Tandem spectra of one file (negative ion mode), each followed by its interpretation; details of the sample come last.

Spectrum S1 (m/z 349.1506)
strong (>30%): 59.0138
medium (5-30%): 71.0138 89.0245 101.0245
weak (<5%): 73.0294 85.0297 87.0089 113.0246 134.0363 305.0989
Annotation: Composition C15H25O9-; not identified further. CE 27.5.
Assigned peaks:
  59.0138: C2H3O2-
  71.0138: C3H3O2-
  87.0089: C3H3O3-
  89.0245: C3H5O3-
  101.0245: C4H5O3-

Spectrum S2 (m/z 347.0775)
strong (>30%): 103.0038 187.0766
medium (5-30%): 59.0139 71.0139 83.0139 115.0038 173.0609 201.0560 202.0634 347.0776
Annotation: Likely formula C17H16O8 ([M-H]-, ion C17H15O8-). CE 27.5.
Assigned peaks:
  59.0139: C2H3O2-
  71.0139: C3H3O2-
  83.0139: C4H3O2-
  103.0038: C3H3O4-
  115.0038: C4H3O4-
  173.0609: C11H9O2-
  187.0766: C12H11O2-
  201.0560: C12H9O3-
  202.0634: C12H10O3-•
  347.0776: C17H15O8- precursor

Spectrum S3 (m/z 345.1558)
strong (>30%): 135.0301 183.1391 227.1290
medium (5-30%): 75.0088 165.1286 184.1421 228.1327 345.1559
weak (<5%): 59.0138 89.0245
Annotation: Composition C16H25O8-; not identified further. CE 27.5.
Assigned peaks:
  59.0138: C2H3O2-
  75.0088: C2H3O3-
  135.0301: C4H7O5-
  165.1286: C11H17O-
  183.1391: C11H19O2-
  227.1290: C12H19O4-
  345.1559: C16H25O8- precursor

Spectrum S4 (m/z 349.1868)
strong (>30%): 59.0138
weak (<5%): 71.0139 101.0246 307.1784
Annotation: Composition C16H29O8-; not identified further. Likely class: Fatty Acyls. CE 27.5.
Assigned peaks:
  59.0138: C2H3O2-

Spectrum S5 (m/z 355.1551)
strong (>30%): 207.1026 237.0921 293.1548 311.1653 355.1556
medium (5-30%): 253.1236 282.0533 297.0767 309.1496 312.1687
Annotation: C21H24O5, [M-H]-: COc1cc(CCc2ccccc2)c(C(=O)O)c2c1CC(C(C)(C)O)O2 or an isomer (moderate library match). Class: Phenylpropanoids and polyketides / Stilbenes. CE 27.5.
Assigned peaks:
  207.1026: C12H15O3-
  237.0921: C16H13O2-
  253.1236: C17H17O2-
  293.1548: C20H21O2-
  309.1496: C20H21O3-
  311.1653: C20H23O3-
  355.1556: C21H23O5- precursor

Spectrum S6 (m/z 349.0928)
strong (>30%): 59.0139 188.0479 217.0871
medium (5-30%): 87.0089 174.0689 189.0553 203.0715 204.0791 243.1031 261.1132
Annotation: Likely formula C17H18O8 ([M-H]-, ion C17H17O8-). CE 27.5.
Assigned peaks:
  59.0139: C2H3O2-
  87.0089: C3H3O3-
  188.0479: C11H8O3-•
  189.0553: C11H9O3-
  203.0715: C12H11O3-
  204.0791: C12H12O3-•
  217.0871: C13H13O3-
  243.1031: C15H15O3-
  261.1132: C15H17O4-

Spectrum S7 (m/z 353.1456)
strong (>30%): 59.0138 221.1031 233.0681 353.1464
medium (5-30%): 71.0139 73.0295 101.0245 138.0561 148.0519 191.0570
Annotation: Likely formula C14H26O10 ([M-H]-, ion C14H25O10-). Likely class: Organooxygen compounds. CE 27.5.
Assigned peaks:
  59.0138: C2H3O2-
  71.0139: C3H3O2-
  73.0295: C3H5O2-
  101.0245: C4H5O3-
  191.0570: C7H11O6-
  221.1031: C9H17O6-
  353.1464: C14H25O10- precursor
Candidates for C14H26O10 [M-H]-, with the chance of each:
  CCCOC1OC(CO)C(O)C(O)C1OC1OCC(O)C(O)C1O 0.44
  CC(C)OC1OC(COC2OCC(O)(CO)C2O)C(O)C(O)C1O 0.15
  not listed 0.41

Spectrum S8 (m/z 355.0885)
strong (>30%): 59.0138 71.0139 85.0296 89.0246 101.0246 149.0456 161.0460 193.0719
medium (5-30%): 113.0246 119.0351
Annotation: Likely formula C12H20O12 ([M-H]-, ion C12H19O12-). CE 27.5.
Assigned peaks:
  59.0138: C2H3O2-
  71.0139: C3H3O2-
  85.0296: C4H5O2-
  89.0246: C3H5O3-
  101.0246: C4H5O3-
  113.0246: C5H5O3-
  119.0351: C4H7O4-
  149.0456: C5H9O5-
  161.0460: C6H9O5-
  193.0719: C7H13O6-

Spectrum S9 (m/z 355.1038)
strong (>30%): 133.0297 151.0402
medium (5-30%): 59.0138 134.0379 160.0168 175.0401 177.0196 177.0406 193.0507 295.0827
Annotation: Likely formula C16H20O9 ([M-H]-, ion C16H19O9-). CE 27.5.
Assigned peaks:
  59.0138: C2H3O2-
  133.0297: C8H5O2-
  151.0402: C8H7O3-
  175.0401: C10H7O3-
  177.0196: C9H5O4-
  177.0406: C6H9O6-
  193.0507: C10H9O4-
  295.0827: C14H15O7-

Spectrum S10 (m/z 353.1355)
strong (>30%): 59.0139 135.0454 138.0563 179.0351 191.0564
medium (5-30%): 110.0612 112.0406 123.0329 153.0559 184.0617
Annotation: Level 4: C16H21N2O7-. CE 27.5.
Assigned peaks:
  59.0139: C2H3O2-
  110.0612: C6H8NO-
  112.0406: C5H6NO2-
  135.0454: C8H7O2-
  138.0563: C7H8NO2-
  153.0559: C8H9O3-
  179.0351: C9H7O4-
  184.0617: C8H10NO4-
  191.0564: C7H11O6-

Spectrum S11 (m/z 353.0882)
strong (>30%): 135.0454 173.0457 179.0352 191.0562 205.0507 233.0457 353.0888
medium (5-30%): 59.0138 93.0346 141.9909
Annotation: Tentative: Cryptochlorogenic acid (C16H18O9, [M-H]-), O=C(C=Cc1ccc(O)c(O)c1)OC1C(O)CC(O)(C(=O)O)CC1O, or a close isomer. (Organic oxygen compounds > Organooxygen compounds). CE 27.5.
Assigned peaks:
  59.0138: C2H3O2-
  93.0346: C6H5O-
  135.0454: C8H7O2-
  173.0457: C7H9O5-
  179.0352: C9H7O4-
  191.0562: C7H11O6-
  353.0888: C16H17O9- precursor

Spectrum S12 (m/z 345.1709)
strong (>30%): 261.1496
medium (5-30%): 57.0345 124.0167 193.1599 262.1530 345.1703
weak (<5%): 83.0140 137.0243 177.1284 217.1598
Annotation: Likely formula C20H26O5 ([M-H]-, ion C20H25O5-). CE 27.5.
Assigned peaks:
  57.0345: C3H5O-
  124.0167: C6H4O3-•
  193.1599: C13H21O-
  217.1598: C15H21O-
  261.1496: C16H21O3-
  345.1703: C20H25O5- precursor

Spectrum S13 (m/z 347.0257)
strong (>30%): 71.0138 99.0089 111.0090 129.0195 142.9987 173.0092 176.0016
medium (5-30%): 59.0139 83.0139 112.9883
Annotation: Composition C12H11O12-; not identified further. CE 27.5.
Assigned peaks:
  59.0139: C2H3O2-
  71.0138: C3H3O2-
  83.0139: C4H3O2-
  99.0089: C4H3O3-
  111.0090: C5H3O3-
  112.9883: C4HO4-
  129.0195: C5H5O4-
  142.9987: C5H3O5-
  173.0092: C6H5O6-

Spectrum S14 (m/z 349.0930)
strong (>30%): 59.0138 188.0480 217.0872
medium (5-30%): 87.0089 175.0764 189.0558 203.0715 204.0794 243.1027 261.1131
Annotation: Likely formula C17H18O8 ([M-H]-, ion C17H17O8-). CE 27.5.
Assigned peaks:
  59.0138: C2H3O2-
  87.0089: C3H3O3-
  175.0764: C11H11O2-
  188.0480: C11H8O3-•
  189.0558: C11H9O3-
  203.0715: C12H11O3-
  204.0794: C12H12O3-•
  217.0872: C13H13O3-
  243.1027: C15H15O3-
  261.1131: C15H17O4-

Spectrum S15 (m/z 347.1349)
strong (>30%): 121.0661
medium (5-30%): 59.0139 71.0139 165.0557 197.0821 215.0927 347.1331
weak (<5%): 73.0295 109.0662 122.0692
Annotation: Composition C15H23O9-; not identified further. CE 27.5.
Assigned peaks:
  59.0139: C2H3O2-
  71.0139: C3H3O2-
  73.0295: C3H5O2-
  109.0662: C7H9O-
  121.0661: C8H9O-
  165.0557: C9H9O3-
  197.0821: C10H13O4-
  215.0927: C10H15O5-
  347.1331: C15H23O9- precursor

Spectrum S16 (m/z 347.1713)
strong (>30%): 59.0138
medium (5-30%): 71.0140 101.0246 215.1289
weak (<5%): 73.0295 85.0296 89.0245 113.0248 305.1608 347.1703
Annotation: Likely formula C16H28O8 ([M-H]-, ion C16H27O8-). Likely class: Fatty Acyls. CE 27.5.
Assigned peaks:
  59.0138: C2H3O2-
  71.0140: C3H3O2-
  101.0246: C4H5O3-
  113.0248: C5H5O3-
  215.1289: C11H19O4-
  347.1703: C16H27O8- precursor

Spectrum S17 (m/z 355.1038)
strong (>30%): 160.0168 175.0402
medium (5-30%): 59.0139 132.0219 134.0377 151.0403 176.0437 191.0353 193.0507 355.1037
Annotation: Likely formula C16H20O9 ([M-H]-, ion C16H19O9-). Likely class: Cinnamic acids and derivatives. CE 27.5.
Assigned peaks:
  59.0139: C2H3O2-
  151.0403: C8H7O3-
  175.0402: C10H7O3-
  191.0353: C10H7O4-
  193.0507: C10H9O4-
  355.1037: C16H19O9- precursor
Candidates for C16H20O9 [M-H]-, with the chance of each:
  COc1cc(C=CC(=O)OC2C(O)OC(CO)C(O)C2O)ccc1O 0.47
  HY-N2723, COc1cc(C=CC(=O)OCC2OC(O)C(O)C(O)C2O)ccc1O 0.04
  Feruloyl Hexoside, COc1cc(C=CC(=O)OC2OC(CO)C(O)C(O)C2O)ccc1O 0.04
  not listed 0.45

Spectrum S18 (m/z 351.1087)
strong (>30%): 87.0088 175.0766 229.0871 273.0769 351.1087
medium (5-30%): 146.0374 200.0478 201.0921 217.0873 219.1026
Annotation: Likely formula C17H20O8 ([M-H]-, ion C17H19O8-). CE 27.5.
Assigned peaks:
  87.0088: C3H3O3-
  146.0374: C9H6O2-•
  175.0766: C11H11O2-
  200.0478: C12H8O3-•
  201.0921: C13H13O2-
  217.0873: C13H13O3-
  219.1026: C13H15O3-
  229.0871: C14H13O3-
  273.0769: C15H13O5-
  351.1087: C17H19O8- precursor

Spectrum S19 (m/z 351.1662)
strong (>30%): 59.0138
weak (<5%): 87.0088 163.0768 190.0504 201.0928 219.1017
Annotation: Ion formula probably C15H27O9-. CE 27.5.
Assigned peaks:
  59.0138: C2H3O2-

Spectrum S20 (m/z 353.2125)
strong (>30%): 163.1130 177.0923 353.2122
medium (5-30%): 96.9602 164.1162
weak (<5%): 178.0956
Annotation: Likely formula C23H30O3 ([M-H]-, ion C23H29O3-). Likely class: Benzene and substituted derivatives. CE 27.5.
Assigned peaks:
  163.1130: C11H15O-
  177.0923: C11H13O2-
  353.2122: C23H29O3- precursor
Candidates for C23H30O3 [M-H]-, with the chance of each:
  Cc1cc(Cc2cc(C)cc(C(C)(C)C=O)c2O)c(O)c(C(C)(C)C)c1 (in silico) 0.10
  Cc1cc(C(C)(C)C)cc(Cc2cc(C(C)(C)C)cc(C=O)c2O)c1O 0.09
  Cc1cc(Cc2cc(C=O)cc(C(C)(C)C)c2O)c(O)c(C(C)(C)C)c1 (in silico) 0.04
  bis(3-tert-butyl-2-hydroxy-5-methylphenyl)methanone, Cc1cc(C(=O)c2cc(C)cc(C(C)(C)C)c2O)c(O)c(C(C)(C)C)c1 0.03
  not listed 0.74

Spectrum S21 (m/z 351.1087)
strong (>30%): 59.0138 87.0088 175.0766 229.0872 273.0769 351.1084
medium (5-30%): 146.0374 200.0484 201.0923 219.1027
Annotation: Likely formula C17H20O8 ([M-H]-, ion C17H19O8-). CE 27.5.
Assigned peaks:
  59.0138: C2H3O2-
  87.0088: C3H3O3-
  146.0374: C9H6O2-•
  175.0766: C11H11O2-
  200.0484: C12H8O3-•
  201.0923: C13H13O2-
  219.1027: C13H15O3-
  229.0872: C14H13O3-
  273.0769: C15H13O5-
  351.1084: C17H19O8- precursor

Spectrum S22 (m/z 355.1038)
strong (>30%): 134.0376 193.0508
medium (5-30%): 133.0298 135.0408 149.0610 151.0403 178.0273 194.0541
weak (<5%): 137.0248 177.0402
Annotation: [M-H]- of C16H20O9: Feruloyl Hexoside, COc1cc(C=CC(=O)OC2OC(CO)C(O)C(O)C2O)ccc1O, or an isomer much like it. Likely class: Cinnamic acids and derivatives. CE 27.5.
Assigned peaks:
  133.0298: C8H5O2-
  134.0376: C8H6O2-•
  137.0248: C7H5O3-
  149.0610: C9H9O2-
  151.0403: C8H7O3-
  177.0402: C6H9O6-
  178.0273: C9H6O4-•
  193.0508: C10H9O4-
Candidates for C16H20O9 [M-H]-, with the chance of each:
  Feruloyl Hexoside, COc1cc(C=CC(=O)OC2OC(CO)C(O)C(O)C2O)ccc1O 0.40
  not listed 0.60

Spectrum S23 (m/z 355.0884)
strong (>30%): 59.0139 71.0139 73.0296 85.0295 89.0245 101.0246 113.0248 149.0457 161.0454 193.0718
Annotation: Likely formula C12H20O12 ([M-H]-, ion C12H19O12-). CE 27.5.
Assigned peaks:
  59.0139: C2H3O2-
  71.0139: C3H3O2-
  73.0296: C3H5O2-
  85.0295: C4H5O2-
  89.0245: C3H5O3-
  101.0246: C4H5O3-
  113.0248: C5H5O3-
  149.0457: C5H9O5-
  161.0454: C6H9O5-
  193.0718: C7H13O6-

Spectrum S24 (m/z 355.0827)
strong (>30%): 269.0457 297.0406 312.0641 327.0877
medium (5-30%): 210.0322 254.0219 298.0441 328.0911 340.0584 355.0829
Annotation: Likely formula C19H16O7 ([M-H]-, ion C19H15O7-). CE 27.5.
Assigned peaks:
  269.0457: C15H9O5-
  297.0406: C16H9O6-
  312.0641: C17H12O6-•
  327.0877: C18H15O6-
  355.0829: C19H15O7- precursor

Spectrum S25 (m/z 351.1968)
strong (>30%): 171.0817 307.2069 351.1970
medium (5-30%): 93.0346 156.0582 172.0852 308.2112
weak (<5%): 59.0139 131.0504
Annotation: Likely formula C23H28O3 ([M-H]-, ion C23H27O3-). CE 27.5.
Assigned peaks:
  93.0346: C6H5O-
  171.0817: C12H11O-
  307.2069: C22H27O-
  351.1970: C23H27O3- precursor
Candidates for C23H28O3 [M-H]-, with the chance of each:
  CC1=CC2C(C(C)C)CC1C1CC(C=Cc3ccccc3O)OC(=O)C21 (in silico) 0.08
  O=c1oc2c(c(O)c1C(c1ccccc1)C1CC1)CCCCCCCC2 0.06
  CC#CC(CC(=O)O)c1ccc(OCC2=CC3(CCCC3)CCC2)cc1 0.03
  not listed 0.83

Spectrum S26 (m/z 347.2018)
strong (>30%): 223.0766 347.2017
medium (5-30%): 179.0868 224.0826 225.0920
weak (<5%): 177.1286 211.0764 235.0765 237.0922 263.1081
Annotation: Likely formula C24H28O2 ([M-H]-, ion C24H27O2-). Likely class: Stilbenes. CE 27.5.
Assigned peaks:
  177.1286: C12H17O-
  179.0868: C14H11-
  223.0766: C15H11O2-
  225.0920: C15H13O2-
  235.0765: C16H11O2-
  237.0922: C16H13O2-
  263.1081: C18H15O2-
  347.2017: C24H27O2- precursor
Candidates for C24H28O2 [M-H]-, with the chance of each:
  CC(C)=CCCC(C)=CCc1c(O)cc(C=Cc2ccccc2)cc1O 0.42
  not listed 0.58

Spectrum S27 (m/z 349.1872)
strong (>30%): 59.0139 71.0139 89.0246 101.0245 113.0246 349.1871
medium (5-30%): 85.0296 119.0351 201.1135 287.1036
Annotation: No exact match. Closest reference: 2-(6-hydroxy-2,6-dimethylocta-2,7-dienoxy)-6-(hydroxymethyl)oxane-3,4,5-triol, C=CC(C)(O)CCC=C(C)COC1OC(CO)C(O)C(O)C1O ([M-H]- 331.1762), shifted by +18.0106 (+H2O). That gives C16H29O8-. The scaffold is a hypothesis. CE 27.5.
Assigned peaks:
  59.0139: C2H3O2-
  71.0139: C3H3O2-
  85.0296: C4H5O2-
  89.0246: C3H5O3-
  101.0245: C4H5O3-
  113.0246: C5H5O3-
  119.0351: C4H7O4-
  349.1871: C16H29O8- precursor

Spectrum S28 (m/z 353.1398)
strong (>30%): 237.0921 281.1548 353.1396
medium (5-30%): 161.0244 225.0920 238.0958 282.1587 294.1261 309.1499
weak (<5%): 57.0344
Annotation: Composition C21H21O5-; not identified further. Likely class: Stilbenes. CE 27.5.
Assigned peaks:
  57.0344: C3H5O-
  161.0244: C9H5O3-
  225.0920: C15H13O2-
  237.0921: C16H13O2-
  281.1548: C19H21O2-
  294.1261: C19H18O3-•
  309.1499: C20H21O3-
  353.1396: C21H21O5- precursor

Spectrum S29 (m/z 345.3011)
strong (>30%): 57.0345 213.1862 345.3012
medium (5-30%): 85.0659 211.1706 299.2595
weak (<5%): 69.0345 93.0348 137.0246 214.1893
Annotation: Ion formula probably C20H41O4-. CE 27.5.
Assigned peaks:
  57.0345: C3H5O-
  69.0345: C4H5O-
  85.0659: C5H9O-
  93.0348: C6H5O-
  213.1862: C13H25O2-
  299.2595: C18H35O3-
  345.3012: C20H41O4- precursor

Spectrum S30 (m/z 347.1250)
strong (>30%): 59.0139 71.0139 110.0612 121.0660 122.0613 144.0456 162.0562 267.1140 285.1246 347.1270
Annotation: Ion formula probably C17H19N2O6-. CE 27.5.
Assigned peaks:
  59.0139: C2H3O2-
  71.0139: C3H3O2-
  110.0612: C6H8NO-
  121.0660: C8H9O-
  122.0613: C7H8NO-
  144.0456: C9H6NO-
  162.0562: C9H8NO2-
  267.1140: C16H15N2O2-
  285.1246: C16H17N2O3-
  347.1270: C17H19N2O6- precursor

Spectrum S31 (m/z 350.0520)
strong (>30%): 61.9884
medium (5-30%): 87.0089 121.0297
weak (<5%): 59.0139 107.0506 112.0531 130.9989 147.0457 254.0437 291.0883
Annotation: The ion is best explained as C15H12NO9-. CE 27.5.
Assigned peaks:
  87.0089: C3H3O3-
  121.0297: C7H5O2-
  147.0457: C9H7O2-

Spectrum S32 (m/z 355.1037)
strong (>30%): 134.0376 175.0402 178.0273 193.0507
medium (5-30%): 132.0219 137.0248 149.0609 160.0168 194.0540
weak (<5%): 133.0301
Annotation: [M-H]- of C16H20O9: Feruloyl Hexoside, COc1cc(C=CC(=O)OC2OC(CO)C(O)C(O)C2O)ccc1O, or an isomer much like it. Likely class: Cinnamic acids and derivatives. CE 27.5.
Assigned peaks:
  133.0301: C8H5O2-
  134.0376: C8H6O2-•
  137.0248: C7H5O3-
  149.0609: C9H9O2-
  175.0402: C10H7O3-
  178.0273: C9H6O4-•
  193.0507: C10H9O4-
Candidates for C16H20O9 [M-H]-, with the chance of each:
  Feruloyl Hexoside, COc1cc(C=CC(=O)OC2OC(CO)C(O)C(O)C2O)ccc1O 0.40
  not listed 0.60

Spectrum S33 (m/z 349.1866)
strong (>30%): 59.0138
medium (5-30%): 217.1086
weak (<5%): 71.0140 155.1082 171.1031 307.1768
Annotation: Composition C16H29O8-; not identified further. Likely class: Fatty Acyls. CE 27.5.
Assigned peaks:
  59.0138: C2H3O2-
  217.1086: C10H17O5-

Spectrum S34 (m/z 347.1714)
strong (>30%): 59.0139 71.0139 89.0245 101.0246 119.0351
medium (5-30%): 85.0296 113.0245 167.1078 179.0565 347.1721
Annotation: Likely formula C16H28O8 ([M-H]-, ion C16H27O8-). CE 27.5.
Assigned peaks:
  59.0139: C2H3O2-
  71.0139: C3H3O2-
  85.0296: C4H5O2-
  89.0245: C3H5O3-
  101.0246: C4H5O3-
  113.0245: C5H5O3-
  119.0351: C4H7O4-
  167.1078: C10H15O2-
  179.0565: C6H11O6-
  347.1721: C16H27O8- precursor

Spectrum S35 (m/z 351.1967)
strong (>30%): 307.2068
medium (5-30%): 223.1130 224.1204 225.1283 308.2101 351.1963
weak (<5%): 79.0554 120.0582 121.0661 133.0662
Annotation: Likely formula C23H28O3 ([M-H]-, ion C23H27O3-). CE 27.5.
Assigned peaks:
  133.0662: C9H9O-
  223.1130: C16H15O-
  224.1204: C16H16O-•
  225.1283: C16H17O-
  307.2068: C22H27O-
  351.1963: C23H27O3- precursor

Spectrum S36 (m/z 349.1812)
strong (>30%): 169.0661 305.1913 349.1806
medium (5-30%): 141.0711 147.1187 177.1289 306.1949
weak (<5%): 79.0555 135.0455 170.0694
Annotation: Likely formula C23H26O3 ([M-H]-, ion C23H25O3-). CE 27.5.
Assigned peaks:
  79.0555: C6H7-
  135.0455: C8H7O2-
  141.0711: C11H9-
  147.1187: C11H15-
  169.0661: C12H9O-
  177.1289: C12H17O-
  305.1913: C22H25O-
  349.1806: C23H25O3- precursor
Candidates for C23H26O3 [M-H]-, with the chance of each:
  CC1=CC(c2c(O)cc(C=Cc3ccccc3)oc2=O)C(C(C)C)CC1 0.15
  CC(C)C1CCC2(C)CC1c1c(cc(C=Cc3ccccc3)oc1=O)O2 0.05
  CC(C)=CCCC(C)=CCc1c(O)cc(C=Cc2ccccc2)oc1=O (in silico) 0.04
  C=CC(C)(CCC=C(C)C)C(C(=O)O)C(=O)c1cccc2ccccc12 0.04
  CC(C)=CCCC(C)=CCC(C(=O)O)C(=O)c1ccc2ccccc2c1 0.03
  not listed 0.69

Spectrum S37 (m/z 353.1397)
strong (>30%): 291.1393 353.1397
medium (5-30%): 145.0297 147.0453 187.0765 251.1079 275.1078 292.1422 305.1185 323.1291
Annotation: Composition C21H21O5-; not identified further. CE 27.5.
Assigned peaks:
  145.0297: C9H5O2-
  147.0453: C9H7O2-
  187.0765: C12H11O2-
  251.1079: C17H15O2-
  275.1078: C19H15O2-
  291.1393: C20H19O2-
  305.1185: C20H17O3-
  323.1291: C20H19O4-
  353.1397: C21H21O5- precursor

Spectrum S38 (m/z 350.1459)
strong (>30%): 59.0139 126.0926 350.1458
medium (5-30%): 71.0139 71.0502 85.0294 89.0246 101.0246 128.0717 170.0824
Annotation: Likely formula C14H25NO9 ([M-H]-, ion C14H24NO9-). CE 27.5.
Assigned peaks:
  59.0139: C2H3O2-
  71.0139: C3H3O2-
  71.0502: C4H7O-
  85.0294: C4H5O2-
  89.0246: C3H5O3-
  101.0246: C4H5O3-
  126.0926: C7H12NO-
  128.0717: C6H10NO2-
  170.0824: C8H12NO3-
  350.1458: C14H24NO9- precursor

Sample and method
Organism listed for the study: Amorpha fruticosa
Instrument: Q Exactive
Title: Reference metabolome of Amorpha fruticosa, several tissues, redundant spectra removed
